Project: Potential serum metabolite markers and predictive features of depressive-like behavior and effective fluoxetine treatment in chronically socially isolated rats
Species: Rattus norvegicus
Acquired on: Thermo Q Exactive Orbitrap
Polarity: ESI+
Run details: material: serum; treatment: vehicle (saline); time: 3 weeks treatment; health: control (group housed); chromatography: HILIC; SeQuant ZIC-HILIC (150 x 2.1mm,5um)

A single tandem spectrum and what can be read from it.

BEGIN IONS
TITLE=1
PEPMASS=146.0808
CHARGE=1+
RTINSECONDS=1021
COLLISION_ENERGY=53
56.0499 14 C3H6N+ (C3H6O3 lost)
58.0656 6 C3H8N+ (C3H4O3 lost)
67.0546 5 C5H7+ (CH5NO3 lost)
72.0810 69 C4H10N+ (C2H2O3 lost)
84.0810 100 C5H10N+ (CH2O3 lost)
112.1126 10
129.1387 5
130.0866 10
END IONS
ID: Composition C6H12NO3+; not identified further. Likely class: Carboxylic acids and derivatives. May be an in-source fragment. (p = 0.99)
